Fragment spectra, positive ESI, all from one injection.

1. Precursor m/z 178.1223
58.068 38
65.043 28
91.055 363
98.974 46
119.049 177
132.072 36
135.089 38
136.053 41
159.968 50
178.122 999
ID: Ion formula C11H16NO+; adduct and structure open. Estimated probability 0.98. Eluted at 0.1 min.
Annotated peaks: 91.055: C7H7+ (C4H9NO lost) | 119.049: C8H7O+ (C3H9N lost) | 178.122: C11H16NO+ (precursor)

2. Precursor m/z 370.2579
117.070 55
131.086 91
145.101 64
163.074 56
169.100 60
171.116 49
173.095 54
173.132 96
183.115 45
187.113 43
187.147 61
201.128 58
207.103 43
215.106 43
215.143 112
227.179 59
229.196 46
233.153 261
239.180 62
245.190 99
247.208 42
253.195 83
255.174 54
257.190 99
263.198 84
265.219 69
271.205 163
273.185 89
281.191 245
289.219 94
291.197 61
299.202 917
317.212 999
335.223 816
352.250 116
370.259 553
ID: Likely formula C20H32O5 ([M+NH4]+, ion C20H36NO5+). Likely class: Fatty Acyls. Estimated probability 0.94. Eluted at 0.4 min.
Annotated peaks: 117.070: C9H9+ | 131.086: C10H11+ | 145.101: C11H13+ | 163.074: C10H11O2+ | 171.116: C13H15+ (C7H21NO5 lost) | 173.095: C12H13O+ (C8H23NO4 lost) | 173.132: C13H17+ (C7H19NO5 lost) | 183.115: C14H15+ (C6H21NO5 lost) | 187.113: C13H15O+ (C7H21NO4 lost) | 187.147: C14H19+ (C6H17NO5 lost) | 201.128: C14H17O+ (C6H19NO4 lost) | 227.179: C17H23+ (C3H13NO5 lost) | 229.196: C17H25+ (C3H11NO5 lost) | 239.180: C18H23+ (C2H13NO5 lost) | 245.190: C17H25O+ (C3H11NO4 lost) | 253.195: C19H25+ (CH11NO5 lost) | 255.174: C18H23O+ (C2H13NO4 lost) | 257.190: C18H25O+ (C2H11NO4 lost) | 271.205: C19H27O+ (CH9NO4 lost) | 273.185: C18H25O2+ (C2H11NO3 lost) | 281.191: C20H25O+ (H11NO4 lost) | 291.197: C18H27O3+ (C2H9NO2 lost) | 299.202: C20H27O2+ (H9NO3 lost) | 317.212: C20H29O3+ (2 H2O + NH3 lost) | 335.223: C20H31O4+ (H2O + NH3 lost) | 352.250: C20H34NO4+ (H2O lost) | 370.259: C20H36NO5+ (precursor)
Candidates for C20H32O5 [M+NH4]+, with the chance of each: Prostaglandin E2, CCCCCC(O)C=CC1C(O)CC(=O)C1CC=CCCCC(=O)O 0.30 | PGI2, CCCCCC(O)C=CC1C(O)CC2OC(=CCCCC(=O)O)CC21 0.12 | CCCCCC=CCC1C(=O)CC(O)C1C=CC(O)CCCC(=O)O 0.05 | CCCCCC1C(O)CC(=O)C1C=CC(O)CC=CCCCC(=O)O 0.05 | Thromboxane A2, CCCCCC(O)C=CC1OC2CC(O2)C1CC=CCCCC(=O)O 0.04 | none of these 0.44

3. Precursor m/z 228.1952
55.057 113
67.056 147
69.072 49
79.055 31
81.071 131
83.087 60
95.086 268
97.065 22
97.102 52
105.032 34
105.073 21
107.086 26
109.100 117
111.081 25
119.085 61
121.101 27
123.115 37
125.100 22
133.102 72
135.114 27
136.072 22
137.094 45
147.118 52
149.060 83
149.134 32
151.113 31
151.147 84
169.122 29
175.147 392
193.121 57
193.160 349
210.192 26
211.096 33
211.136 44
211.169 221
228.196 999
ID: Ion formula C13H26NO2+; adduct and structure open. Likely class: Fatty Acyls. Estimated probability 1.00. Eluted at 0.5 min.
Annotated peaks: 79.055: C6H7+ (C7H19NO2 lost) | 95.086: C7H11+ (C6H15NO2 lost) | 97.065: C6H9O+ (C7H17NO lost) | 107.086: C8H11+ (C5H15NO2 lost) | 109.100: C8H13+ (C5H13NO2 lost) | 111.081: C7H11O+ (C6H15NO lost) | 119.085: C9H11+ (C4H15NO2 lost) | 121.101: C9H13+ (C4H13NO2 lost) | 133.102: C10H13+ (C3H13NO2 lost) | 147.118: C11H15+ (C2H11NO2 lost) | 151.147: C11H19+ (C2H7NO2 lost) | 169.122: C10H17O2+ (C3H9N lost) | 175.147: C13H19+ (2 H2O + NH3 lost) | 193.160: C13H21O+ (H2O + NH3 lost) | 211.169: C13H23O2+ (NH3 lost) | 228.196: C13H26NO2+ (precursor)

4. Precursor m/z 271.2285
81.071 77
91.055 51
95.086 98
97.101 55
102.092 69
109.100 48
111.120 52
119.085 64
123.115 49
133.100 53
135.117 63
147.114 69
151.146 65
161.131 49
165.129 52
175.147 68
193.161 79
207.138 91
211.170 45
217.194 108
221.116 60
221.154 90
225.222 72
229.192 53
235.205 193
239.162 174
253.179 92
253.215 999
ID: Likely formula C16H30O3 ([M+H]+, ion C16H31O3+). Estimated probability 0.90. Eluted at 0.6 min.
Annotated peaks: 91.055: C7H7+ (C9H24O3 lost) | 95.086: C7H11+ (C9H20O3 lost) | 97.101: C7H13+ (C9H18O3 lost) | 119.085: C9H11+ (C7H20O3 lost) | 133.100: C10H13+ (C6H18O3 lost) | 135.117: C10H15+ (C6H16O3 lost) | 175.147: C13H19+ (C3H12O3 lost) | 211.170: C13H23O2+ (C3H8O lost) | 217.194: C16H25+ (3 H2O lost) | 225.222: C15H29O+ (CH2O2 lost) | 235.205: C16H27O+ (2 H2O lost) | 253.215: C16H29O2+ (H2O lost)
Candidates for C16H30O3 [M+H]+, with the chance of each: 8-Oxohexadecanoic acid, CCCCCCCCC(=O)CCCCCCC(=O)O 0.08 | 4-keto palmitic acid, CCCCCCCCCCCCC(=O)CCC(=O)O 0.05 | 9-Oxohexadecanoic acid, CCCCCCCC(=O)CCCCCCCC(=O)O 0.03 | none of these 0.84

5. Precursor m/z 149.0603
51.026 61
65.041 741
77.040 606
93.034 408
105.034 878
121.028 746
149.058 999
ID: Ion formula C9H9O2+; adduct and structure open. Estimated probability 1.00. Eluted at 0.7 min.
Annotated peaks: 93.034: C6H5O+ (C3H4O lost) | 105.034: C7H5O+ (C2H4O lost) | 121.028: C7H5O2+ (C2H4 lost) | 149.058: C9H9O2+ (precursor)
Candidates, with the chance of each: 2-Hydroxyethyl benzoate, O=C(OCCO)c1ccccc1 as [M+H-H2O]+ 0.39 | 2-phenyl-1,3-dioxolan-2-ol, OC1(c2ccccc2)OCCO1 as [M+H-H2O]+ 0.06 | Vinyl benzoate, C=COC(=O)c1ccccc1 as [M+H]+ 0.06 | Cinnamic acid, O=C(O)C=Cc1ccccc1 as [M+H]+ 0.04 | none of these 0.45

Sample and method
Source: Mus musculus
Study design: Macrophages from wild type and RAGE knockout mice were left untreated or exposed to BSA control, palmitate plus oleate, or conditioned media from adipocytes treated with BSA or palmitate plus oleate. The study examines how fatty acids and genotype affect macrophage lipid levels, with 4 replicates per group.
Material: macrophages
Method: QTOF positive mode
Treatment: BSA (control)
Genotype: wild type
Study: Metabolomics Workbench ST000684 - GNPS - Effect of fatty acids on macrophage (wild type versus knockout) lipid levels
